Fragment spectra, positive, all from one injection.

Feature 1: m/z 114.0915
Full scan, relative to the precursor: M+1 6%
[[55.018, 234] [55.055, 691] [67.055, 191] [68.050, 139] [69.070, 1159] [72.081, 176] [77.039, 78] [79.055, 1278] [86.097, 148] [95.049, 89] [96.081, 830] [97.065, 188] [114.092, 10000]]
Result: The ion is C6H12NO+. Elutes at 3.6 min. Collision energy 35.
Peaks: m/z 114.092 C6H12NO+ (precursor); m/z 97.065 C6H9O+ (loss of NH3); m/z 96.081 C6H10N+ (loss of H2O); m/z 86.097 C5H12N+ (loss of CO); m/z 79.055 C6H7+ (loss of H2O + NH3); m/z 72.081 C4H10N+ (loss of C2H2O); m/z 69.070 C5H9+ (loss of CH3NO); m/z 68.050 C4H6N+ (loss of C2H6O); m/z 67.055 C5H7+ (loss of CH5NO); m/z 55.055 C4H7+ (loss of C2H5NO); m/z 55.018 C3H3O+ (loss of C3H9N)

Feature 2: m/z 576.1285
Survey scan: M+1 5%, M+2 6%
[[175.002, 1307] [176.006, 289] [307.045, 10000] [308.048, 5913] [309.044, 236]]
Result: No annotation. Elutes at 3.6 min. Collision energy 35.

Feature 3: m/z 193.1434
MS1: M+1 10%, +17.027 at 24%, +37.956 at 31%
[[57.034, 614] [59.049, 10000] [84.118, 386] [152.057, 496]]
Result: C9H21O4+; most likely C9H20O4 as [M+H]+. No structure assigned. Class: Organooxygen compounds. Elutes at 3.6 min. Collision energy 35.
Peaks: m/z 59.049 C3H7O+; m/z 57.034 C3H5O+
Possible structures for C9H20O4 [M+H]+ (probability): 2-[2-(2-hydroxypropoxy)propoxy]propan-1-ol, CC(O)COC(C)COC(C)CO (15%); 3-[3-(3-hydroxypropoxy)propoxy]propan-1-ol, OCCCOCCCOCCCO (4%); something else (81%)

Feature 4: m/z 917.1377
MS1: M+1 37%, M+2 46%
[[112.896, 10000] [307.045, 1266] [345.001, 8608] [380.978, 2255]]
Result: Unknown. Elutes at 3.6 min. Collision energy 35.

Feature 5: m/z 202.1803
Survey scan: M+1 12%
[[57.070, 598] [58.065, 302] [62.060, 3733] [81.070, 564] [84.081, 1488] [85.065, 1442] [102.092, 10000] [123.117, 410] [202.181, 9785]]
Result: 4-Hydroxy-1-(2-hydroxyethyl)-2,2,6,6-tetramethylpiperidine, C11H23NO2, [M+H]+, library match (level 2). SMILES CC1(C)CC(O)CC(C)(C)N1CCO No standard was run, so an isomer is possible. Elutes at 3.6 min. Collision energy 35.
Peaks: m/z 202.181 C11H24NO2+ (precursor); m/z 123.117 C9H15+ (loss of C2H9NO2); m/z 102.092 C5H12NO+; m/z 85.065 C5H9O+; m/z 84.081 C5H10N+ tetrahydropyridinium (piperidine type); m/z 81.070 C6H9+; m/z 62.060 C2H8NO+; m/z 58.065 C3H8N+; m/z 57.070 C4H9+

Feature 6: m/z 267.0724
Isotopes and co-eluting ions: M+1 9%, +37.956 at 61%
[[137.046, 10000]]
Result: C10H11N4O5+; most likely C10H10N4O5 as [M+H]+. No structure assigned. Elutes at 3.6 min. Collision energy 35.
Peaks: m/z 137.046 C5H5N4O+
Possible structures for C10H10N4O5 [M+H]+ (probability): O=CC(CO)OC(C=O)n1cnc2c(=O)[nH]cnc21 (45%); something else (55%)

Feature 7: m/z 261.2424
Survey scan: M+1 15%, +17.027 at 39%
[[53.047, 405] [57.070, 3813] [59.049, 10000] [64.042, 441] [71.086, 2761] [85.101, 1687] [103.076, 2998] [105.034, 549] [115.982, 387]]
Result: C15H33O3+; most likely C15H32O3 as [M+H]+. No structure assigned. Class: Organooxygen compounds. Elutes at 3.6 min. Collision energy 35.
Peaks: m/z 103.076 C5H11O2+; m/z 85.101 C6H13+; m/z 71.086 C5H11+; m/z 59.049 C3H7O+; m/z 57.070 C4H9+
Possible structures for C15H32O3 [M+H]+ (probability): 1-[2-(2-methoxyethoxy)ethoxy]decane, CCCCCCCCCCOCCOCCOC (45%); something else (55%)

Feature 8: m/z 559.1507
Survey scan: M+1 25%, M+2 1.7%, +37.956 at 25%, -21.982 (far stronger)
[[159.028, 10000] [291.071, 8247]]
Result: The ion is C20H24N8NaO10+. Another ion of the same compound would help confirm this. Elutes at 3.6 min. Collision energy 35.
Peaks: m/z 159.028 C5H4N4NaO+

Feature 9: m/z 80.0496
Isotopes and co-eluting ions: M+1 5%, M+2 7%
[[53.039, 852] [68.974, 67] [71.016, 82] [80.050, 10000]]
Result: The ion is C5H6N+. Elutes at 3.7 min. Collision energy 35.
Peaks: m/z 80.050 C5H6N+ (precursor); m/z 53.039 C4H5+ (loss of HCN)

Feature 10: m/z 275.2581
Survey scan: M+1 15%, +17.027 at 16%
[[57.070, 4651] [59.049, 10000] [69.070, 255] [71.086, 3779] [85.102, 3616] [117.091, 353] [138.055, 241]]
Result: C16H35O3+; most likely C16H34O3 as [M+H]+. No structure assigned. Elutes at 3.7 min. Collision energy 35.
Peaks: m/z 85.102 C6H13+; m/z 71.086 C5H11+; m/z 59.049 C3H7O+; m/z 57.070 C4H9+
Possible structures for C16H34O3 [M+H]+ (probability): 1-(1-decoxypropan-2-yloxy)propan-2-ol, CCCCCCCCCCOCC(C)OCC(C)O (11%); CC(C)CCCC(C)CCOCC(C)OCC(C)O (in silico) (8%); something else (81%)

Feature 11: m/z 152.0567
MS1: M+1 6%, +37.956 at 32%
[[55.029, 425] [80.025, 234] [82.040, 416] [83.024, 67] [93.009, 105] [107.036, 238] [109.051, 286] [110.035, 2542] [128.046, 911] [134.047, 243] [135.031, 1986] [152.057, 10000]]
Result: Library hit: guanine; C5H5N5O; [M+H]+; Nc1nc2nc[nH]c2c(=O)[nH]1. Belongs to Organoheterocyclic compounds > Imidazopyrimidines. Elutes at 3.7 min. Collision energy 35.
Peaks: m/z 152.057 C5H6N5O+ (precursor); m/z 135.031 C5H3N4O+ (loss of NH3); m/z 134.047 C5H4N5+ (loss of H2O); m/z 110.035 C4H4N3O+ (loss of CH2N2); m/z 109.051 C4H5N4+ (loss of HNCO)

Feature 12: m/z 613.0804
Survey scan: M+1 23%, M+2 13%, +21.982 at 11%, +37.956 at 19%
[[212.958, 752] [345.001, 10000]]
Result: No confident match or formula. Elutes at 3.7 min. Collision energy 35.

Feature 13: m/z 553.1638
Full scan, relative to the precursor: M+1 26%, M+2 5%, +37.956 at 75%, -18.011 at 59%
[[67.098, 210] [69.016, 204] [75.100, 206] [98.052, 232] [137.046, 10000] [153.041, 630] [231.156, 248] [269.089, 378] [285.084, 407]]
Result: Unknown. Elutes at 3.7 min. Collision energy 35.

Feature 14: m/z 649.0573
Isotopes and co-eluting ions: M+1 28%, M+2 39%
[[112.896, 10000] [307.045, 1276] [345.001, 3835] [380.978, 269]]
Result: No confident match or formula. Elutes at 3.7 min. Collision energy 35.

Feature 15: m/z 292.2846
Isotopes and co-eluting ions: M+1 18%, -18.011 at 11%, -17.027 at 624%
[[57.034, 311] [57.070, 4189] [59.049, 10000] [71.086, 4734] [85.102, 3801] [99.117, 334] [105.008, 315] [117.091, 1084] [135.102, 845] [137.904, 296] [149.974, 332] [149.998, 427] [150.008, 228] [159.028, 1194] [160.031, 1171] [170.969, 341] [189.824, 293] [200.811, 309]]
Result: C16H38NO3+; most likely C16H34O3 as [M+NH4]+. No structure assigned. Elutes at 3.7 min. Collision energy 35.
Peaks: m/z 135.102 C6H15O3+; m/z 117.091 C6H13O2+; m/z 85.102 C6H13+; m/z 71.086 C5H11+; m/z 59.049 C3H7O+; m/z 57.070 C4H9+

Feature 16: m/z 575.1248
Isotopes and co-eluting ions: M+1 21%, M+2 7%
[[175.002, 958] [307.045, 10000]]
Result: The ion is C20H24KN8O10+. Another ion of the same compound would help confirm this. Elutes at 3.7 min. Collision energy 35.
Peaks: m/z 307.045 C10H12KN4O5+; m/z 175.002 C5H4KN4O+

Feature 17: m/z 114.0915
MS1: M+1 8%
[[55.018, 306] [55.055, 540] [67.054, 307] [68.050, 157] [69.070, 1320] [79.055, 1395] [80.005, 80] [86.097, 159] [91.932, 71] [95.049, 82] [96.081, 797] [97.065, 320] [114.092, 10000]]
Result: The ion is C6H12NO+. Elutes at 3.7 min. Collision energy 35.
Peaks: m/z 114.092 C6H12NO+ (precursor); m/z 97.065 C6H9O+ (loss of NH3); m/z 96.081 C6H10N+ (loss of H2O); m/z 86.097 C5H12N+ (loss of CO); m/z 79.055 C6H7+ (loss of H2O + NH3); m/z 69.070 C5H9+ (loss of CH3NO); m/z 68.050 C4H6N+ (loss of C2H6O); m/z 67.054 C5H7+ (loss of CH5NO); m/z 55.055 C4H7+ (loss of C2H5NO); m/z 55.018 C3H3O+ (loss of C3H9N)

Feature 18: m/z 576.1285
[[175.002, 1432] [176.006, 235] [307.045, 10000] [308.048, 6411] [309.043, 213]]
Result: Unknown. Elutes at 3.7 min. Collision energy 35.

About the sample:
Species: Vibrio cholerae
Instrument: Thermo Fusion Orbitrap
This injection: material: bacterial cells; strain: N16961 background; method: hilic pos
Data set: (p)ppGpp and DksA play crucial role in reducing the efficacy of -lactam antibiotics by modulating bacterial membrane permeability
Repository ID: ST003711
